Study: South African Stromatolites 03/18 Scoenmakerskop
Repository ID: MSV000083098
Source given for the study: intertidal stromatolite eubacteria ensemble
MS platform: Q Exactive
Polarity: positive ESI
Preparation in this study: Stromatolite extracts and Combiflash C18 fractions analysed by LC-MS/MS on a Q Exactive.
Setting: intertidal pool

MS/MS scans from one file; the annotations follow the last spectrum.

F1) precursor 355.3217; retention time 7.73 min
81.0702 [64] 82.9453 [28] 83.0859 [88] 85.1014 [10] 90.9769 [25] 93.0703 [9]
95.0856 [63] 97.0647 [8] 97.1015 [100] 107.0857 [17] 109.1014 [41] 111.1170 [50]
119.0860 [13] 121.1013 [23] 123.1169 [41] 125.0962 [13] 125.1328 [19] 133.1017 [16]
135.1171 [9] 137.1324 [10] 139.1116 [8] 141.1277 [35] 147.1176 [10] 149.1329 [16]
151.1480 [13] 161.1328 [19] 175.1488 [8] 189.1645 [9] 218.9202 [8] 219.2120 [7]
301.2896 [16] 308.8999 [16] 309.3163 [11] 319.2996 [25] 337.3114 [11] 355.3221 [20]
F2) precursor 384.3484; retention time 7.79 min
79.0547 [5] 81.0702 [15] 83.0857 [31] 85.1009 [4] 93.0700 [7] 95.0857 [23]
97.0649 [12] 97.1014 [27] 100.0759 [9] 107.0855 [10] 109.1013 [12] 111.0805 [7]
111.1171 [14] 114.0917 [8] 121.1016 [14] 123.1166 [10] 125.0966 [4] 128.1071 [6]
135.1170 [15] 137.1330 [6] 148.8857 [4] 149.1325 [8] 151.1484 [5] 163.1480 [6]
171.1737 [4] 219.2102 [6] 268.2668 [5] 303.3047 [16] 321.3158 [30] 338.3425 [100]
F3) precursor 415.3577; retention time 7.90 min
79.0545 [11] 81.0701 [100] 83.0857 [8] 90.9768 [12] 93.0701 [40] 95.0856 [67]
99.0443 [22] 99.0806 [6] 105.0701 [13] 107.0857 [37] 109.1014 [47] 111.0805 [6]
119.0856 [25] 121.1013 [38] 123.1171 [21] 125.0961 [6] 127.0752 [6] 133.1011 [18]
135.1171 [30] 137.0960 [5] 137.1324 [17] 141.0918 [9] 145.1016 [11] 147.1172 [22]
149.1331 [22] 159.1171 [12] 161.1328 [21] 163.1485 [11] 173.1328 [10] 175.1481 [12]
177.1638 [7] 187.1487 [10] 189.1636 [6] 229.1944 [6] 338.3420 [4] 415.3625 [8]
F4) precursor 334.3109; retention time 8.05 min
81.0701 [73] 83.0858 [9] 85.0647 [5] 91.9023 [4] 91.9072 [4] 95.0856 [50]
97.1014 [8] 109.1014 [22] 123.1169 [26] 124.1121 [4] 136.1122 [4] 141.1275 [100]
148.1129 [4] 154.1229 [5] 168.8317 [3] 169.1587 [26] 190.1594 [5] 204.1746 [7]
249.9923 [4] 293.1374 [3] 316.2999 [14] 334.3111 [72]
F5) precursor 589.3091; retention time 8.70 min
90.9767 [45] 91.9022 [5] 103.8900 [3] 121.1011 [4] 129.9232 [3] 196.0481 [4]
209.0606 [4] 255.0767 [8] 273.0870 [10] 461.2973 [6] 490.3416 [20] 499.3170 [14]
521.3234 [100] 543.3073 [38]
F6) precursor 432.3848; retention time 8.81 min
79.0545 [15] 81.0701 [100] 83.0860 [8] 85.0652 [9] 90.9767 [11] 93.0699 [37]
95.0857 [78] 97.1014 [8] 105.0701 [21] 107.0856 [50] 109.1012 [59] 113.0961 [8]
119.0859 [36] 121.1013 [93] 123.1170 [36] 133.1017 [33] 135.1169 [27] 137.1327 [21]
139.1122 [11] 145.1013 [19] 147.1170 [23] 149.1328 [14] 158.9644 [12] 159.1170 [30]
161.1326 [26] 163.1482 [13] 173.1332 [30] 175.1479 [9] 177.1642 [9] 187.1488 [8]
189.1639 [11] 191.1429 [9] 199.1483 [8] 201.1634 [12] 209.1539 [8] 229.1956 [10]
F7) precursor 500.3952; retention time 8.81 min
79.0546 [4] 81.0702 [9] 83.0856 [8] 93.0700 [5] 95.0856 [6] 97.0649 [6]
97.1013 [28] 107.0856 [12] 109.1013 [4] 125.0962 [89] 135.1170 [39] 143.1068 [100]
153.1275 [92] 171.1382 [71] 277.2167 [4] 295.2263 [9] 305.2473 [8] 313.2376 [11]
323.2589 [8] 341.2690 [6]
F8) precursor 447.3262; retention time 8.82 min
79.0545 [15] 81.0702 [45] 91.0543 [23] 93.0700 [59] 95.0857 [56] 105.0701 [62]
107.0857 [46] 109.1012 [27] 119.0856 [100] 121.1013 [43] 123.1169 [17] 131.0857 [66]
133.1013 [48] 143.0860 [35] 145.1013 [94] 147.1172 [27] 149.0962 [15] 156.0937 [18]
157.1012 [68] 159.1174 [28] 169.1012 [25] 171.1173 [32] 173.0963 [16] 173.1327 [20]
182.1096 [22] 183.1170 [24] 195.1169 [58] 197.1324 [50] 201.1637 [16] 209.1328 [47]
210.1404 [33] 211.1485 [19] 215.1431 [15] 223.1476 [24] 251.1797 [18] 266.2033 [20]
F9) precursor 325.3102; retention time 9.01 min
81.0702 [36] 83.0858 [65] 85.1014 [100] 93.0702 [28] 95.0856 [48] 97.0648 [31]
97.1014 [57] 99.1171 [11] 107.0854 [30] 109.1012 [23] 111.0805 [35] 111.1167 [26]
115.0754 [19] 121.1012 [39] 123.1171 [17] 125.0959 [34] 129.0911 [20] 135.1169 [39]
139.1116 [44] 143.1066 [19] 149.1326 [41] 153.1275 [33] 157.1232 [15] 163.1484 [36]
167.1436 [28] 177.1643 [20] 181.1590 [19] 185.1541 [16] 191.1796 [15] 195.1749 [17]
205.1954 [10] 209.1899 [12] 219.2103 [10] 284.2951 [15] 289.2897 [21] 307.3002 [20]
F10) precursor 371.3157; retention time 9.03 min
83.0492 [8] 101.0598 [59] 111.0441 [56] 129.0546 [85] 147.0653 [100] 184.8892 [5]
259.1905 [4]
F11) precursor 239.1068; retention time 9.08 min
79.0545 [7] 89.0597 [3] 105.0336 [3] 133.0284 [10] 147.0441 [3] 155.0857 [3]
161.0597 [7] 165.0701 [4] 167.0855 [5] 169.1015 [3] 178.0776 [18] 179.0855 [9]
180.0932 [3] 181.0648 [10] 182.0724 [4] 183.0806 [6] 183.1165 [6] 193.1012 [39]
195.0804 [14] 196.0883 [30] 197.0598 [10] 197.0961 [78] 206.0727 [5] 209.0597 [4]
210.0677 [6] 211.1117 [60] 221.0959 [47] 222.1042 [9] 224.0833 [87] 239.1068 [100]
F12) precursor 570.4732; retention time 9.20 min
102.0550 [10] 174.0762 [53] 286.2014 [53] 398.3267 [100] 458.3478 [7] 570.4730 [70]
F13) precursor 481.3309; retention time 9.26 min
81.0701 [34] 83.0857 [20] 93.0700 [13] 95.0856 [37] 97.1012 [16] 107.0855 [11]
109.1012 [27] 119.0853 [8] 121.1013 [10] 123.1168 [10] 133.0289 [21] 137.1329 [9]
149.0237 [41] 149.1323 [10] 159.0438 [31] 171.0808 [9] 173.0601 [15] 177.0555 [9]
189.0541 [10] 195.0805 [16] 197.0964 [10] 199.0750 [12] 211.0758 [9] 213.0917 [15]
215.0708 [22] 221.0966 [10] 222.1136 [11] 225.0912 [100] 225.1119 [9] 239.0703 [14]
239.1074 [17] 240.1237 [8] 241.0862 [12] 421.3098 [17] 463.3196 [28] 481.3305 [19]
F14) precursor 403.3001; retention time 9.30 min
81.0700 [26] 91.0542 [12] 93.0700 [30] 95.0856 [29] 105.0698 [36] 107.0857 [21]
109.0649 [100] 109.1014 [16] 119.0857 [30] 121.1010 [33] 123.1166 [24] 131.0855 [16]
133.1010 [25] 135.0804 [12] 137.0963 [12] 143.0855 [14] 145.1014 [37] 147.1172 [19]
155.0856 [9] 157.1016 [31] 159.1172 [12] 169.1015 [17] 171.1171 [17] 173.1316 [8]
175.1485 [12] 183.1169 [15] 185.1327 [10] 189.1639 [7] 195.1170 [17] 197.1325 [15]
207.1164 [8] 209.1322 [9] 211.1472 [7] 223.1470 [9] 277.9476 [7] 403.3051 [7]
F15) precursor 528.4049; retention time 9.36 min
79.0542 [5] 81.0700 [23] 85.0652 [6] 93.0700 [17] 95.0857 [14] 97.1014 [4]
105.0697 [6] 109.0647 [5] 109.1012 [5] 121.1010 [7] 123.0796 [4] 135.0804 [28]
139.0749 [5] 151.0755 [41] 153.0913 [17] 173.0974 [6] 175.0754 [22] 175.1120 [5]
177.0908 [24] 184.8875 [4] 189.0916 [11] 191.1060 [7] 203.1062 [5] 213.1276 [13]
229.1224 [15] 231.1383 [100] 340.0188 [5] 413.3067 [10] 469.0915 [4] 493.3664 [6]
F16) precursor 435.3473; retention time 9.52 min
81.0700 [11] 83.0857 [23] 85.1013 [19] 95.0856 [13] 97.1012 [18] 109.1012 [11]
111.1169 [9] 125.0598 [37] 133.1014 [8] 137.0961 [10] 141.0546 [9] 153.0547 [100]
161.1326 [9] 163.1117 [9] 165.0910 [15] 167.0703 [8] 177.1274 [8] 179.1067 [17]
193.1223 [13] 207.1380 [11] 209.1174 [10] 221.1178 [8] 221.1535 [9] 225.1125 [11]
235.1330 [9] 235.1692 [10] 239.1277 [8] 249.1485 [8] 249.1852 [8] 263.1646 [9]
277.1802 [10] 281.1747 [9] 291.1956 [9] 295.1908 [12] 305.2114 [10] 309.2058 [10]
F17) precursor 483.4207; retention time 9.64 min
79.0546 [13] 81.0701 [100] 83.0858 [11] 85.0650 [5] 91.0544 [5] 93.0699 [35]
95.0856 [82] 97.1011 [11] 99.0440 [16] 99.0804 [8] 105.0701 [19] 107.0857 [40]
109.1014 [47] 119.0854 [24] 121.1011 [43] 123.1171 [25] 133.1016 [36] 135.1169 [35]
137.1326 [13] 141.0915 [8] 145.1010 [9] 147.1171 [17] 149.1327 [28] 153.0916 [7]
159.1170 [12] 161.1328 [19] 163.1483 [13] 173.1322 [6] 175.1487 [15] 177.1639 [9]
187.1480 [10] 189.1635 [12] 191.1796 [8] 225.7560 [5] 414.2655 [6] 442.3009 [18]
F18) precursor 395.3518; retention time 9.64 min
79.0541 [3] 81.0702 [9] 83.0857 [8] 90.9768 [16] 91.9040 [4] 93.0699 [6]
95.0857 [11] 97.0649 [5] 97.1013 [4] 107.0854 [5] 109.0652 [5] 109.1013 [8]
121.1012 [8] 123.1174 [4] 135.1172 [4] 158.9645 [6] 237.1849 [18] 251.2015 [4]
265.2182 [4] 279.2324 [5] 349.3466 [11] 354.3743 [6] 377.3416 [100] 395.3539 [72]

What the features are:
F1 (355.3217): The ion is C22H43O3+.
Peak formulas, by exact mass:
- 355.3221: C22H43O3+ (precursor)
- 337.3114: C22H41O2+
- 319.2996: C22H39O+
- 309.3163: C21H41O+
- 301.2896: C22H37+
- 189.1645: C14H21+
- 175.1488: C13H19+
- 161.1328: C12H17+
- 151.1480: C11H19+
- 149.1329: C11H17+
- 147.1176: C11H15+
- 141.1277: C9H17O+
- 139.1116: C9H15O+
- 137.1324: C10H17+
- 135.1171: C10H15+
- 133.1017: C10H13+
- 125.1328: C9H17+
- 125.0962: C8H13O+
- 123.1169: C9H15+
- 121.1013: C9H13+
- 119.0860: C9H11+
- 111.1170: C8H15+
- 109.1014: C8H13+
- 107.0857: C8H11+
- 97.1015: C7H13+
- 97.0647: C6H9O+
- 95.0856: C7H11+
- 93.0703: C7H9+
- 85.1014: C6H13+
- 83.0859: C6H11+
- 81.0702: C6H9+
F2 (384.3484): Ion C23H46NO3+, likely [M+H]+ of C23H45NO3; structure open.
Peak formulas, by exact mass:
- 338.3425: C22H44NO+
- 321.3158: C22H41O+
- 303.3047: C22H39+
- 163.1480: C12H19+
- 151.1484: C11H19+
- 149.1325: C11H17+
- 137.1330: C10H17+
- 135.1170: C10H15+
- 128.1071: C7H14NO+
- 125.0966: C8H13O+
- 123.1166: C9H15+
- 121.1016: C9H13+
- 114.0917: C6H12NO+
- 111.1171: C8H15+
- 111.0805: C7H11O+
- 109.1013: C8H13+
- 107.0855: C8H11+
- 100.0759: C5H10NO+
- 97.1014: C7H13+
- 97.0649: C6H9O+
- 95.0857: C7H11+
- 93.0700: C7H9+
- 83.0857: C6H11+
- 81.0702: C6H9+
- 79.0547: C6H7+
Candidates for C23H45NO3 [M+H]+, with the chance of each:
- 23-amino-23-oxotricosanoic acid, NC(=O)CCCCCCCCCCCCCCCCCCCCCC(=O)O (0.14)
- other (0.86)
F3 (415.3577): The ion is C28H47O2+.
Peak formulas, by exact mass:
- 415.3625: C28H47O2+ (precursor)
- 229.1944: C17H25+
- 189.1636: C14H21+
- 187.1487: C14H19+
- 177.1638: C13H21+
- 175.1481: C13H19+
- 173.1328: C13H17+
- 163.1485: C12H19+
- 161.1328: C12H17+
- 159.1171: C12H15+
- 149.1331: C11H17+
- 147.1172: C11H15+
- 145.1016: C11H13+
- 141.0918: C8H13O2+
- 137.1324: C10H17+
- 137.0960: C9H13O+
- 135.1171: C10H15+
- 133.1011: C10H13+
- 127.0752: C7H11O2+
- 125.0961: C8H13O+
- 123.1171: C9H15+
- 121.1013: C9H13+
- 119.0856: C9H11+
- 111.0805: C7H11O+
- 109.1014: C8H13+
- 107.0857: C8H11+
- 105.0701: C8H9+
- 99.0806: C6H11O+
- 99.0443: C5H7O2+
- 95.0856: C7H11+
- 93.0701: C7H9+
- 83.0857: C6H11+
- 81.0701: C6H9+
- 79.0545: C6H7+
F4 (334.3109): The ion is C22H40NO+.
Peak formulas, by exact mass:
- 334.3111: C22H40NO+ (precursor)
- 316.2999: C22H38N+
- 204.1746: C14H22N+
- 190.1594: C13H20N+
- 169.1587: C11H21O+
- 154.1229: C9H16NO+
- 148.1129: C10H14N+
- 141.1275: C9H17O+
- 136.1122: C9H14N+
- 123.1169: C9H15+
- 109.1014: C8H13+
- 97.1014: C7H13+
- 95.0856: C7H11+
- 85.0647: C5H9O+
- 83.0858: C6H11+
- 81.0701: C6H9+
F5 (589.3091): Not annotated.
F6 (432.3848): The ion is C28H50NO2+.
Peak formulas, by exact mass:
- 229.1956: C17H25+
- 209.1539: C13H21O2+
- 201.1634: C15H21+
- 199.1483: C15H19+
- 191.1429: C13H19O+
- 189.1639: C14H21+
- 187.1488: C14H19+
- 177.1642: C13H21+
- 175.1479: C13H19+
- 173.1332: C13H17+
- 163.1482: C12H19+
- 161.1326: C12H17+
- 159.1170: C12H15+
- 149.1328: C11H17+
- 147.1170: C11H15+
- 145.1013: C11H13+
- 139.1122: C9H15O+
- 137.1327: C10H17+
- 135.1169: C10H15+
- 133.1017: C10H13+
- 123.1170: C9H15+
- 121.1013: C9H13+
- 119.0859: C9H11+
- 113.0961: C7H13O+
- 109.1012: C8H13+
- 107.0856: C8H11+
- 105.0701: C8H9+
- 97.1014: C7H13+
- 95.0857: C7H11+
- 93.0699: C7H9+
- 85.0652: C5H9O+
- 83.0860: C6H11+
- 81.0701: C6H9+
- 79.0545: C6H7+
F7 (500.3952): Ion formula probably C28H54NO6+.
Peak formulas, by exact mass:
- 341.2690: C20H37O4+
- 323.2589: C20H35O3+
- 313.2376: C18H33O4+
- 295.2263: C18H31O3+
- 171.1382: C10H19O2+
- 153.1275: C10H17O+
- 143.1068: C8H15O2+
- 135.1170: C10H15+
- 125.0962: C8H13O+
- 107.0856: C8H11+
- 97.1013: C7H13+
- 97.0649: C6H9O+
- 95.0856: C7H11+
- 93.0700: C7H9+
- 83.0856: C6H11+
- 81.0702: C6H9+
F8 (447.3262): Precursor ion composition C31H43O2+; no structure assigned.
Peak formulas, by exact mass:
- 266.2033: C20H26+•
- 251.1797: C19H23+
- 223.1476: C17H19+
- 215.1431: C15H19O+
- 211.1485: C16H19+
- 210.1404: C16H18+•
- 209.1328: C16H17+
- 201.1637: C15H21+
- 197.1324: C15H17+
- 195.1169: C15H15+
- 183.1170: C14H15+
- 182.1096: C14H14+•
- 173.1327: C13H17+
- 173.0963: C12H13O+
- 171.1173: C13H15+
- 169.1012: C13H13+
- 159.1174: C12H15+
- 157.1012: C12H13+
- 156.0937: C12H12+•
- 149.0962: C10H13O+
- 147.1172: C11H15+
- 145.1013: C11H13+
- 143.0860: C11H11+
- 133.1013: C10H13+
- 131.0857: C10H11+
- 123.1169: C9H15+
- 121.1013: C9H13+
- 119.0856: C9H11+
- 109.1012: C8H13+
- 107.0857: C8H11+
- 105.0701: C8H9+
- 95.0857: C7H11+
- 93.0700: C7H9+
- 91.0543: C7H7+
- 81.0702: C6H9+
- 79.0545: C6H7+
F9 (325.3102): The ion is C21H41O2+.
Peak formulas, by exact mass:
- 307.3002: C21H39O+
- 289.2897: C21H37+
- 209.1899: C14H25O+
- 195.1749: C13H23O+
- 185.1541: C11H21O2+
- 181.1590: C12H21O+
- 177.1643: C13H21+
- 167.1436: C11H19O+
- 163.1484: C12H19+
- 157.1232: C9H17O2+
- 153.1275: C10H17O+
- 149.1326: C11H17+
- 143.1066: C8H15O2+
- 139.1116: C9H15O+
- 135.1169: C10H15+
- 129.0911: C7H13O2+
- 125.0959: C8H13O+
- 123.1171: C9H15+
- 121.1012: C9H13+
- 115.0754: C6H11O2+
- 111.1167: C8H15+
- 111.0805: C7H11O+
- 109.1012: C8H13+
- 107.0854: C8H11+
- 99.1171: C7H15+
- 97.1014: C7H13+
- 97.0648: C6H9O+
- 95.0856: C7H11+
- 93.0702: C7H9+
- 85.1014: C6H13+
- 83.0858: C6H11+
- 81.0702: C6H9+
F10 (371.3157): C22H42O4, [M+H]+: Di(2-ethylhexyl) adipate or an isomer (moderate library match). CCCCC(CC)COC(=O)CCCCC(=O)OCC(CC)CCCC. Belongs to Fatty Acyls.
Peak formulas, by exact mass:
- 259.1905: C14H27O4+
- 147.0653: C6H11O4+
- 129.0546: C6H9O3+
- 111.0441: C6H7O2+
- 101.0598: C5H9O2+
- 83.0492: C5H7O+
F11 (239.1068): The ion is C16H15O2+.
Peak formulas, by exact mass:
- 239.1068: C16H15O2+ (precursor)
- 224.0833: C15H12O2+•
- 222.1042: C16H14O+•
- 221.0959: C16H13O+
- 211.1117: C15H15O+
- 209.0597: C14H9O2+
- 197.0961: C14H13O+
- 197.0598: C13H9O2+
- 196.0883: C14H12O+•
- 195.0804: C14H11O+
- 193.1012: C15H13+
- 183.1165: C14H15+
- 183.0806: C13H11O+
- 181.0648: C13H9O+
- 179.0855: C14H11+
- 178.0776: C14H10+•
- 167.0855: C13H11+
- 165.0701: C13H9+
- 161.0597: C10H9O2+
- 133.0284: C8H5O2+
- 79.0545: C6H7+
F12 (570.4732): Ion formula probably C33H64NO6+.
Peak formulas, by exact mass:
- 570.4730: C33H64NO6+ (precursor)
- 458.3478: C25H48NO6+
- 398.3267: C23H44NO4+
- 286.2014: C15H28NO4+
- 174.0762: C7H12NO4+
- 102.0550: C4H8NO2+
F13 (481.3309): Formula only (level 4): ion C31H45O4+; adduct uncertain.
Peak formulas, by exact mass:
- 481.3305: C31H45O4+ (precursor)
- 463.3196: C31H43O3+
- 421.3098: C29H41O2+
- 241.0862: C15H13O3+
- 239.1074: C16H15O2+
- 239.0703: C15H11O3+
- 225.1119: C12H17O4+
- 225.0912: C15H13O2+
- 221.0966: C16H13O+
- 215.0708: C13H11O3+
- 213.0917: C14H13O2+
- 211.0758: C14H11O2+
- 199.0750: C13H11O2+
- 197.0964: C14H13O+
- 195.0805: C14H11O+
- 189.0541: C11H9O3+
- 177.0555: C10H9O3+
- 173.0601: C11H9O2+
- 171.0808: C12H11O+
- 159.0438: C10H7O2+
- 149.1323: C11H17+
- 149.0237: C8H5O3+
- 137.1329: C10H17+
- 133.0289: C8H5O2+
- 123.1168: C9H15+
- 121.1013: C9H13+
- 119.0853: C9H11+
- 109.1012: C8H13+
- 107.0855: C8H11+
- 97.1012: C7H13+
- 95.0856: C7H11+
- 93.0700: C7H9+
- 83.0857: C6H11+
- 81.0701: C6H9+
F14 (403.3001): Formula only (level 4): ion C29H39O+; adduct uncertain.
Peak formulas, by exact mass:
- 209.1322: C16H17+
- 207.1164: C16H15+
- 197.1325: C15H17+
- 195.1170: C15H15+
- 189.1639: C14H21+
- 185.1327: C14H17+
- 183.1169: C14H15+
- 175.1485: C13H19+
- 171.1171: C13H15+
- 169.1015: C13H13+
- 159.1172: C12H15+
- 157.1016: C12H13+
- 155.0856: C12H11+
- 147.1172: C11H15+
- 145.1014: C11H13+
- 143.0855: C11H11+
- 137.0963: C9H13O+
- 135.0804: C9H11O+
- 133.1010: C10H13+
- 131.0855: C10H11+
- 123.1166: C9H15+
- 121.1010: C9H13+
- 119.0857: C9H11+
- 109.1014: C8H13+
- 109.0649: C7H9O+
- 107.0857: C8H11+
- 105.0698: C8H9+
- 95.0856: C7H11+
- 93.0700: C7H9+
- 91.0542: C7H7+
- 81.0700: C6H9+
F15 (528.4049): The ion is C33H54NO4+.
Peak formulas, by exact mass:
- 493.3664: C33H49O3+
- 413.3067: C27H41O3+
- 231.1383: C15H19O2+
- 229.1224: C15H17O2+
- 213.1276: C15H17O+
- 203.1062: C13H15O2+
- 191.1060: C12H15O2+
- 189.0916: C12H13O2+
- 177.0908: C11H13O2+
- 175.1120: C12H15O+
- 175.0754: C11H11O2+
- 153.0913: C9H13O2+
- 151.0755: C9H11O2+
- 139.0749: C8H11O2+
- 135.0804: C9H11O+
- 121.1010: C9H13+
- 109.1012: C8H13+
- 109.0647: C7H9O+
- 105.0697: C8H9+
- 97.1014: C7H13+
- 95.0857: C7H11+
- 93.0700: C7H9+
- 85.0652: C5H9O+
- 81.0700: C6H9+
- 79.0542: C6H7+
F16 (435.3473): The ion is C27H47O4+.
Peak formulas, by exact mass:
- 309.2058: C18H29O4+
- 305.2114: C19H29O3+
- 295.1908: C17H27O4+
- 291.1956: C18H27O3+
- 281.1747: C16H25O4+
- 277.1802: C17H25O3+
- 263.1646: C16H23O3+
- 249.1852: C16H25O2+
- 249.1485: C15H21O3+
- 239.1277: C13H19O4+
- 235.1692: C15H23O2+
- 235.1330: C14H19O3+
- 225.1125: C12H17O4+
- 221.1535: C14H21O2+
- 221.1178: C13H17O3+
- 209.1174: C12H17O3+
- 207.1380: C13H19O2+
- 193.1223: C12H17O2+
- 179.1067: C11H15O2+
- 177.1274: C12H17O+
- 167.0703: C9H11O3+
- 165.0910: C10H13O2+
- 163.1117: C11H15O+
- 161.1326: C12H17+
- 153.0547: C8H9O3+
- 141.0546: C7H9O3+
- 137.0961: C9H13O+
- 133.1014: C10H13+
- 125.0598: C7H9O2+
- 111.1169: C8H15+
- 109.1012: C8H13+
- 97.1012: C7H13+
- 95.0856: C7H11+
- 85.1013: C6H13+
- 83.0857: C6H11+
- 81.0700: C6H9+
F17 (483.4207): The ion is C33H55O2+.
Peak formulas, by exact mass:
- 191.1796: C14H23+
- 189.1635: C14H21+
- 187.1480: C14H19+
- 177.1639: C13H21+
- 175.1487: C13H19+
- 173.1322: C13H17+
- 163.1483: C12H19+
- 161.1328: C12H17+
- 159.1170: C12H15+
- 153.0916: C9H13O2+
- 149.1327: C11H17+
- 147.1171: C11H15+
- 145.1010: C11H13+
- 141.0915: C8H13O2+
- 137.1326: C10H17+
- 135.1169: C10H15+
- 133.1016: C10H13+
- 123.1171: C9H15+
- 121.1011: C9H13+
- 119.0854: C9H11+
- 109.1014: C8H13+
- 107.0857: C8H11+
- 105.0701: C8H9+
- 99.0804: C6H11O+
- 99.0440: C5H7O2+
- 97.1011: C7H13+
- 95.0856: C7H11+
- 93.0699: C7H9+
- 91.0544: C7H7+
- 85.0650: C5H9O+
- 83.0858: C6H11+
- 81.0701: C6H9+
- 79.0546: C6H7+
F18 (395.3518): The ion is C25H47O3+.
Peak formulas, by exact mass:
- 395.3539: C25H47O3+ (precursor)
- 377.3416: C25H45O2+
- 349.3466: C24H45O+
- 279.2324: C18H31O2+
- 237.1849: C15H25O2+
- 135.1172: C10H15+
- 121.1012: C9H13+
- 109.1013: C8H13+
- 109.0652: C7H9O+
- 107.0854: C8H11+
- 97.1013: C7H13+
- 97.0649: C6H9O+
- 95.0857: C7H11+
- 93.0699: C7H9+
- 83.0857: C6H11+
- 81.0702: C6H9+
